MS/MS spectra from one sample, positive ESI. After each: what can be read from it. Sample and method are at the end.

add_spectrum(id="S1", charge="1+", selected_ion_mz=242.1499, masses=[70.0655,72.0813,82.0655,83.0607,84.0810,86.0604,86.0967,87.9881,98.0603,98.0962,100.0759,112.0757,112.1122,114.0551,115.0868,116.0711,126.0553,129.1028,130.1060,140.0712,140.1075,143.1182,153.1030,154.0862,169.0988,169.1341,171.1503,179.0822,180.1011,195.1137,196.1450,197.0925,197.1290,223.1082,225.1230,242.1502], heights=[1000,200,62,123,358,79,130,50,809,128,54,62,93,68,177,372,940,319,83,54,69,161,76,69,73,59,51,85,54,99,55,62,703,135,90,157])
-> Ion formula C11H20N3O3+; adduct and structure open. Class: Carboxylic acids and derivatives. Observed at 53 s.
Fragment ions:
  70.0655 C4H8N+
  72.0813 C4H10N+
  82.0655 C5H8N+
  83.0607 C4H7N2+
  84.0810 C5H10N+
  86.0604 C4H8NO+
  86.0967 C5H12N+
  98.0603 C5H8NO+
  98.0962 C6H12N+
  100.0759 C5H10NO+
  112.0757 C6H10NO+
  112.1122 C7H14N+
  114.0551 C5H8NO2+
  115.0868 C5H11N2O+
  116.0711 C5H10NO2+
  126.0553 C6H8NO2+
  129.1028 C6H13N2O+
  140.0712 C7H10NO2+
  140.1075 C8H14NO+
  143.1182 C7H15N2O+ (loss of C4H5NO2)
  153.1030 C8H13N2O+ (loss of C3H7NO2)
  154.0862 C8H12NO2+ (loss of C3H8N2O)
  169.1341 C9H17N2O+ (loss of C2H3NO2)
  171.1503 C9H19N2O+ (loss of C2HNO2)
  179.0822 C9H11N2O2+ (loss of C2H9NO)
  195.1137 C10H15N2O2+ (loss of CH5NO)
  196.1450 C10H18N3O+ (loss of CH2O2)
  197.0925 C9H13N2O3+ (loss of C2H7N)
  197.1290 C10H17N2O2+ (loss of CH3NO)
  225.1230 C11H17N2O3+ (loss of NH3)
  242.1502 precursor

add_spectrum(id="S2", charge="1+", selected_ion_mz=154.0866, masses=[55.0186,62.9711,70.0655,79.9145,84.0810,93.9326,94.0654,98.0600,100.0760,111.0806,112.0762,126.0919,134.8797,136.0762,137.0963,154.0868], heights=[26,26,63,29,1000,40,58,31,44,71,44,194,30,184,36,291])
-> Ion formula C8H12NO2+; adduct and structure open. Observed at 55 s.
Fragment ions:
  70.0655 C4H8N+ (loss of C4H4O2)
  84.0810 C5H10N+ (loss of C3H2O2)
  94.0654 C6H8N+ (loss of C2H4O2)
  100.0760 C5H10NO+ (loss of C3H2O)
  111.0806 C7H11O+ (loss of HNCO)
  112.0762 C6H10NO+ (loss of C2H2O)
  126.0919 C7H12NO+ (loss of CO)
  136.0762 C8H10NO+ (loss of H2O)
  154.0868 precursor

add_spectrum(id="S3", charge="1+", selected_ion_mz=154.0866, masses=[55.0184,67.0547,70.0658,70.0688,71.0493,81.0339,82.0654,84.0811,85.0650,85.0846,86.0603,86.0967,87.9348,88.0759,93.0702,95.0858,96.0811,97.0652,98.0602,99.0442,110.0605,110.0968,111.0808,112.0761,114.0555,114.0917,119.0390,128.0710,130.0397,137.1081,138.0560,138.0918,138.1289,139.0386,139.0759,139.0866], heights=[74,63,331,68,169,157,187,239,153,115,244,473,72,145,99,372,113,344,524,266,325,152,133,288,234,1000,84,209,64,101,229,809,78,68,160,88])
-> Ion formula C8H12NO2+; adduct and structure open. Observed at 55 s.
Fragment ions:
  55.0184 C3H3O+ (loss of C5H9NO)
  67.0547 C5H7+ (loss of C3H5NO2)
  70.0658 C4H8N+ (loss of C4H4O2)
  71.0493 C4H7O+ (loss of C4H5NO)
  81.0339 C5H5O+ (loss of C3H7NO)
  82.0654 C5H8N+ (loss of C3H4O2)
  84.0811 C5H10N+ (loss of C3H2O2)
  85.0650 C5H9O+ (loss of C3H3NO)
  86.0603 C4H8NO+ (loss of C4H4O)
  88.0759 C4H10NO+ (loss of C4H2O)
  93.0702 C7H9+ (loss of CH3NO2)
  95.0858 C7H11+ (loss of CHNO2)
  96.0811 C6H10N+ (loss of C2H2O2)
  97.0652 C6H9O+ (loss of C2H3NO)
  98.0602 C5H8NO+ (loss of C3H4O)
  99.0442 C5H7O2+ (loss of C3H5N)
  110.0605 C6H8NO+ (loss of C2H4O)
  110.0968 C7H12N+ (loss of CO2)
  111.0808 C7H11O+ (loss of HNCO)
  112.0761 C6H10NO+ (loss of C2H2O)
  114.0555 C5H8NO2+ (loss of C3H4)
  128.0710 C6H10NO2+ (loss of C2H2)
  138.0560 C7H8NO2+ (loss of CH4)

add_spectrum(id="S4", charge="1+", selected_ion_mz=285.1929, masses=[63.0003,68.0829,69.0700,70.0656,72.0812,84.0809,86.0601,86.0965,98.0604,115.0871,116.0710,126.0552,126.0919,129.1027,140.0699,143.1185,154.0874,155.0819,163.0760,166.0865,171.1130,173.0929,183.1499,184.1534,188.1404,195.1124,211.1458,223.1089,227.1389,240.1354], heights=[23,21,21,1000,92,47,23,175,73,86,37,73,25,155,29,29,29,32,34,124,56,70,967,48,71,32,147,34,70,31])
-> [M+H]+ of C13H24N4O3. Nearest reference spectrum Melanostatin, CC(C)CC(NC(=O)C1CCCN1)C(=O)NCC(N)=O; the fit is partial, so an isomer is as likely. Belongs to Organic acids and derivatives / Carboxylic acids and derivatives. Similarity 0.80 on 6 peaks. Observed at 55 s.
Fragment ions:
  70.0656 C4H8N+
  86.0965 C5H12N+
  143.1185 C7H15N2O+
  171.1130 C8H15N2O2+
  183.1499 C10H19N2O+
  188.1404 C8H18N3O2+ (loss of C5H7NO)

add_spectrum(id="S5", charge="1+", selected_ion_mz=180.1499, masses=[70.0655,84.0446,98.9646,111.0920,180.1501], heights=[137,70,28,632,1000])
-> Ion formula C10H18N3+; adduct and structure open. Observed at 57 s.
Fragment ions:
  70.0655 C4H8N+
  111.0920 C6H11N2+ (loss of C4H7N)
  180.1501 precursor

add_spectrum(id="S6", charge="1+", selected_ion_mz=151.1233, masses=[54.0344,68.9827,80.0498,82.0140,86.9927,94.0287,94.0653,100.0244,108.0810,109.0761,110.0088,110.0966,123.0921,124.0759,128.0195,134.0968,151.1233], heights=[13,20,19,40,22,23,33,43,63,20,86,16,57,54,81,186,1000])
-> Ion formula C9H15N2+; adduct and structure open. Observed at 58 s.
Fragment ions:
  54.0344 C3H4N+ (loss of C6H11N)
  80.0498 C5H6N+ (loss of C4H9N)
  94.0653 C6H8N+ (loss of C3H7N)
  108.0810 C7H10N+ (loss of C2H5N)
  109.0761 C6H9N2+ (loss of C3H6)
  110.0966 C7H12N+ (loss of C2H3N)
  134.0968 C9H12N+ (loss of NH3)
  151.1233 precursor

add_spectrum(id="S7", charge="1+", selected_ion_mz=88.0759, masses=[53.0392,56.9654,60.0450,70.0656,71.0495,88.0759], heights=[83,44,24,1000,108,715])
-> Ion C4H10NO+, likely [M+H]+ of C4H9NO; structure open. Observed at 59 s.
Fragment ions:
  53.0392 C4H5+ (loss of H2O + NH3)
  70.0656 C4H8N+ (loss of H2O)
  71.0495 C4H7O+ (loss of NH3)
  88.0759 precursor
Chance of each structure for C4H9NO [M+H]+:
  3-aminobut-3-en-2-ol, C=C(N)C(C)O, p=0.12
  1-aminobut-3-en-1-ol, C=CCC(N)O, p=0.04
  2-methylazetidin-2-ol, CC1(O)CCN1, p=0.04
  not listed, p=0.80

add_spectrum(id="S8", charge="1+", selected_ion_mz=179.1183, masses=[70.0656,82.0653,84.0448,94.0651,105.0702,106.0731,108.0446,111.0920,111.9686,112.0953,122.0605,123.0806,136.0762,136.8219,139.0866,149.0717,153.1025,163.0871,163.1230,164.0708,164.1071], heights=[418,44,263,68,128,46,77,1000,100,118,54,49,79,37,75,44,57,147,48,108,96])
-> Ion formula C10H15N2O+; adduct and structure open. Observed at 59 s.
Fragment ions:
  70.0656 C4H8N+
  82.0653 C5H8N+ (loss of C5H7NO)
  84.0448 C4H6NO+ (loss of C6H9N)
  94.0651 C6H8N+ (loss of C4H7NO)
  105.0702 C8H9+ (loss of C2H6N2O)
  108.0446 C6H6NO+ (loss of C4H9N)
  111.0920 C6H11N2+ (loss of C4H4O)
  122.0605 C7H8NO+ (loss of C3H7N)
  136.0762 C8H10NO+ (loss of C2H5N)
  139.0866 C7H11N2O+ (loss of C3H4)
  149.0717 C8H9N2O+ (loss of C2H6)
  153.1025 C8H13N2O+ (loss of C2H2)
  163.0871 C9H11N2O+ (loss of CH4)

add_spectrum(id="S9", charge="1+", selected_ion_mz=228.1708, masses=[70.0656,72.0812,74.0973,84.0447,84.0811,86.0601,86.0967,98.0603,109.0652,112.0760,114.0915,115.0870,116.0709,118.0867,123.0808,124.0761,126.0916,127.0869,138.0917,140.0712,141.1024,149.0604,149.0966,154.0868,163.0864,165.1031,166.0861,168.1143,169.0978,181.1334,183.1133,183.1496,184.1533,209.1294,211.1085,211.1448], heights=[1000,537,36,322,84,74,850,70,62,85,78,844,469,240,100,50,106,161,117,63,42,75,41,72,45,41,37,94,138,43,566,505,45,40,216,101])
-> Ion formula C11H22N3O2+; adduct and structure open. Observed at 60 s.
Fragment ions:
  70.0656 C4H8N+
  72.0812 C4H10N+
  84.0447 C4H6NO+
  84.0811 C5H10N+
  86.0601 C4H8NO+
  86.0967 C5H12N+
  98.0603 C5H8NO+
  109.0652 C7H9O+
  112.0760 C6H10NO+
  114.0915 C6H12NO+
  115.0870 C5H11N2O+
  116.0709 C5H10NO2+
  118.0867 C5H12NO2+
  124.0761 C7H10NO+
  126.0916 C7H12NO+
  127.0869 C6H11N2O+
  138.0917 C8H12NO+ (loss of C3H10N2O)
  140.0712 C7H10NO2+ (loss of C4H12N2)
  141.1024 C7H13N2O+ (loss of C4H9NO)
  149.0966 C10H13O+ (loss of CH9N3O)
  154.0868 C8H12NO2+ (loss of C3H10N2)
  165.1031 C9H13N2O+ (loss of C2H9NO)
  168.1143 C8H14N3O+ (loss of C3H8O)
  169.0978 C8H13N2O2+ (loss of C3H9N)
  181.1334 C10H17N2O+ (loss of CH5NO)
  183.1133 C9H15N2O2+ (loss of C2H7N)
  183.1496 C10H19N2O+ (loss of CH3NO)
  211.1448 C11H19N2O2+ (loss of NH3)

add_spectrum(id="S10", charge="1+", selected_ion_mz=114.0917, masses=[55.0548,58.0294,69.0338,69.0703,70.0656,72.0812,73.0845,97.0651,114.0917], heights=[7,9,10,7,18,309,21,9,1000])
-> Ion formula C6H12NO+; adduct and structure open. Observed at 60 s.
Fragment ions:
  70.0656 C4H8N+ (loss of C2H4O)
  72.0812 C4H10N+ (loss of C2H2O)
  114.0917 precursor

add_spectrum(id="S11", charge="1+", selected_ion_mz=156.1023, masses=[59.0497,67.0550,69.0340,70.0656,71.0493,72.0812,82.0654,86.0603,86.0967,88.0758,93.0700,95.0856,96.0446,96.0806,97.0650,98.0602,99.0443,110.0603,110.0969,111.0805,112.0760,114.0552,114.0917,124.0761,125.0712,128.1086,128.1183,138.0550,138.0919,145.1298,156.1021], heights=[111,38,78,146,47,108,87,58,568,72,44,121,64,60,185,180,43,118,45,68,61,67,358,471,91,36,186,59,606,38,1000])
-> Ion formula C8H14NO2+; adduct and structure open. Observed at 60 s.
Fragment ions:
  59.0497 C3H7O+ (loss of C5H7NO)
  67.0550 C5H7+ (loss of C3H7NO2)
  69.0340 C4H5O+ (loss of C4H9NO)
  70.0656 C4H8N+ (loss of C4H6O2)
  71.0493 C4H7O+ (loss of C4H7NO)
  72.0812 C4H10N+ (loss of C4H4O2)
  82.0654 C5H8N+ (loss of C3H6O2)
  86.0603 C4H8NO+ (loss of C4H6O)
  86.0967 C5H12N+ (loss of C3H2O2)
  88.0758 C4H10NO+ (loss of C4H4O)
  93.0700 C7H9+ (loss of CH5NO2)
  95.0856 C7H11+ (loss of CH3NO2)
  96.0446 C5H6NO+ (loss of C3H8O)
  96.0806 C6H10N+ (loss of C2H4O2)
  97.0650 C6H9O+ (loss of C2H5NO)
  98.0602 C5H8NO+ (loss of C3H6O)
  99.0443 C5H7O2+ (loss of C3H7N)
  110.0603 C6H8NO+ (loss of C2H6O)
  110.0969 C7H12N+ (loss of CH2O2)
  111.0805 C7H11O+ (loss of CH3NO)
  112.0760 C6H10NO+ (loss of C2H4O)
  114.0552 C5H8NO2+ (loss of C3H6)
  114.0917 C6H12NO+ (loss of C2H2O)
  124.0761 C7H10NO+ (loss of CH4O)
  138.0919 C8H12NO+ (loss of H2O)
  156.1021 precursor

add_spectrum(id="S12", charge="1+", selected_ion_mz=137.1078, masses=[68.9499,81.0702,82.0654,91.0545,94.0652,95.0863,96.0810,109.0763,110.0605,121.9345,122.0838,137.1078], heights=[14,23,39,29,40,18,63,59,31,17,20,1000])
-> Ion formula C8H13N2+; adduct and structure open. Possibly formed in the source. Observed at 60 s.
Fragment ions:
  81.0702 C6H9+ (loss of C2H4N2)
  82.0654 C5H8N+ (loss of C3H5N)
  91.0545 C7H7+ (loss of CH6N2)
  94.0652 C6H8N+ (loss of C2H5N)
  95.0863 C7H11+ (loss of CH2N2)
  96.0810 C6H10N+ (loss of C2H3N)
  109.0763 C6H9N2+ (loss of C2H4)
  122.0838 C7H10N2+•
  137.1078 precursor

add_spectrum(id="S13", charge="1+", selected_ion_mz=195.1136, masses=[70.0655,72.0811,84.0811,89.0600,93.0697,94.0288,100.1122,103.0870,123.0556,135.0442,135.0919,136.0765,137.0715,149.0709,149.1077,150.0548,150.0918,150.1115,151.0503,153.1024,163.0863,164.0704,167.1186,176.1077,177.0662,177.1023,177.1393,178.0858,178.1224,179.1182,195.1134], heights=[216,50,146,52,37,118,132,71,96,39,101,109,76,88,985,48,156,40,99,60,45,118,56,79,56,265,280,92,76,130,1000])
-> Ion formula C10H15N2O2+; adduct and structure open. Observed at 62 s.
Fragment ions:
  70.0655 C4H8N+
  72.0811 C4H10N+
  84.0811 C5H10N+
  94.0288 C5H4NO+
  103.0870 C4H11N2O+ (loss of C6H4O)
  123.0556 C6H7N2O+ (loss of C4H8O)
  135.0442 C8H7O2+ (loss of C2H8N2)
  135.0919 C8H11N2+ (loss of C2H4O2)
  136.0765 C8H10NO+ (loss of C2H5NO)
  137.0715 C7H9N2O+ (loss of C3H6O)
  149.0709 C8H9N2O+ (loss of C2H6O)
  149.1077 C9H13N2+ (loss of CH2O2)
  150.0548 C8H8NO2+ (loss of C2H7N)
  150.0918 C9H12NO+ (loss of CH3NO)
  151.0503 C7H7N2O2+ (loss of C3H8)
  153.1024 C8H13N2O+ (loss of C2H2O)
  163.0863 C9H11N2O+ (loss of CH4O)
  164.0704 C9H10NO2+ (loss of CH5N)
  167.1186 C9H15N2O+ (loss of CO)
  177.1023 C10H13N2O+ (loss of H2O)
  178.0858 C10H12NO2+ (loss of NH3)
  195.1134 precursor

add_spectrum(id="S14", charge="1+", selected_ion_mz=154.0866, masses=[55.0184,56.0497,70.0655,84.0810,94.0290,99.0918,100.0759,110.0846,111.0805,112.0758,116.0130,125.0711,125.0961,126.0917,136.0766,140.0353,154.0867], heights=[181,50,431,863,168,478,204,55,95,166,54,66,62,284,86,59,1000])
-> Ion formula C8H12NO2+; adduct and structure open. Observed at 63 s.
Fragment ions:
  55.0184 C3H3O+ (loss of C5H9NO)
  56.0497 C3H6N+ (loss of C5H6O2)
  70.0655 C4H8N+ (loss of C4H4O2)
  84.0810 C5H10N+ (loss of C3H2O2)
  94.0290 C5H4NO+ (loss of C3H8O)
  100.0759 C5H10NO+ (loss of C3H2O)
  111.0805 C7H11O+ (loss of HNCO)
  112.0758 C6H10NO+ (loss of C2H2O)
  126.0917 C7H12NO+ (loss of CO)
  136.0766 C8H10NO+ (loss of H2O)
  154.0867 precursor

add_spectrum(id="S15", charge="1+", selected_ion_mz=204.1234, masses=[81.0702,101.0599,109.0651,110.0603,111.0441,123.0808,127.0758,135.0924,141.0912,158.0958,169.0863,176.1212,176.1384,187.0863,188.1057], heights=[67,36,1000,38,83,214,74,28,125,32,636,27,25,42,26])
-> Ion C9H18NO4+, likely [M+NH4]+ of C9H14O4; structure open. Class: Lactones. Observed at 63 s.
Fragment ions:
  81.0702 C6H9+
  109.0651 C7H9O+ (loss of C2H9NO3)
  111.0441 C6H7O2+ (loss of C3H11NO2)
  127.0758 C7H11O2+ (loss of C2H7NO2)
  141.0912 C8H13O2+ (loss of CH5NO2)
  169.0863 C9H13O3+ (loss of H2O + NH3)
Chance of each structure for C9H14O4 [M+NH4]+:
  3-(2,2-dimethyl-5-oxooxolan-3-yl)propanoic acid, CC1(C)OC(=O)CC1CCC(=O)O, p=0.06
  3-hydroxy-5,5-dimethyl-3-(2-oxopropyl)oxolan-2-one, CC(=O)CC1(O)CC(C)(C)OC1=O, p=0.04
  not listed, p=0.90

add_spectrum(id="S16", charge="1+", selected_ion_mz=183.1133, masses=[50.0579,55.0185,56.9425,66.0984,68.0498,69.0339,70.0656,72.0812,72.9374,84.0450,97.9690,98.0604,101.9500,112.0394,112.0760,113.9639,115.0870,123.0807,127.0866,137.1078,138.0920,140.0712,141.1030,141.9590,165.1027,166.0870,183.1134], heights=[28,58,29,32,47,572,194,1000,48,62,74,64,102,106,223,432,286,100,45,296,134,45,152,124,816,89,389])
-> Ion formula C9H15N2O2+; adduct and structure open. Observed at 63 s.
Fragment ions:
  55.0185 C3H3O+
  68.0498 C4H6N+
  69.0339 C4H5O+
  70.0656 C4H8N+
  72.0812 C4H10N+
  84.0450 C4H6NO+ (loss of C5H9NO)
  98.0604 C5H8NO+ (loss of C4H7NO)
  112.0394 C5H6NO2+ (loss of C4H9N)
  112.0760 C6H10NO+ (loss of C3H5NO)
  115.0870 C5H11N2O+ (loss of C4H4O)
  127.0866 C6H11N2O+ (loss of C3H4O)
  137.1078 C8H13N2+ (loss of CH2O2)
  138.0920 C8H12NO+ (loss of CH3NO)
  140.0712 C7H10NO2+ (loss of C2H5N)
  141.1030 C7H13N2O+ (loss of C2H2O)
  165.1027 C9H13N2O+ (loss of H2O)
  166.0870 C9H12NO2+ (loss of NH3)
  183.1134 precursor

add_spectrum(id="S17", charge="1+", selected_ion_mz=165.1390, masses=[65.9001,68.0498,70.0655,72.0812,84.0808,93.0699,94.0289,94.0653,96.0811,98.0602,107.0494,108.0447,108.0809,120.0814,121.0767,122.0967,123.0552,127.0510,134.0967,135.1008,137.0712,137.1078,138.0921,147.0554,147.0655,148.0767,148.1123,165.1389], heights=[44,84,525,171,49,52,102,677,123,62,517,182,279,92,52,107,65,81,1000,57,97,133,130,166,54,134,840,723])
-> Ion formula C10H17N2+; adduct and structure open. Observed at 63 s.
Fragment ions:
  68.0498 C4H6N+ (loss of C6H11N)
  70.0655 C4H8N+ (loss of C6H9N)
  72.0812 C4H10N+ (loss of C6H7N)
  84.0808 C5H10N+ (loss of C5H7N)
  93.0699 C7H9+ (loss of C3H8N2)
  94.0653 C6H8N+ (loss of C4H9N)
  96.0811 C6H10N+ (loss of C4H7N)
  108.0809 C7H10N+ (loss of C3H7N)
  120.0814 C8H10N+ (loss of C2H7N)
  121.0767 C7H9N2+ (loss of C3H8)
  122.0967 C8H12N+ (loss of C2H5N)
  134.0967 C9H12N+ (loss of CH5N)
  137.1078 C8H13N2+ (loss of C2H4)
  148.1123 C10H14N+ (loss of NH3)
  165.1389 precursor

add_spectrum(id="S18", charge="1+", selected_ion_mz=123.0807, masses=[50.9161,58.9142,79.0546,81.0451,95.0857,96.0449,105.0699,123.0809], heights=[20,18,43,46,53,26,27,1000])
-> Ion formula C8H11O+; adduct and structure open. Observed at 63 s.
Fragment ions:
  79.0546 C6H7+ (loss of C2H4O)
  95.0857 C7H11+ (loss of CO)
  105.0699 C8H9+ (loss of H2O)
Chance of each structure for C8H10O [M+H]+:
  octa-2,4,7-trienal, C=CCC=CC=CC=O, p=0.07
  2-cyclopropylcyclopent-2-en-1-one, O=C1CCC=C1C1CC1, p=0.05
  not listed, p=0.88

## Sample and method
Source: Homo sapiens
Mass spectrometer: Q Exactive
Method: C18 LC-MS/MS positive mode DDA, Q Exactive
Treatment: peroxymonosulfate bleaching
Material: tooth crown (enamel and dentin)
Study: phase 3 300 human teeth samples
Accession: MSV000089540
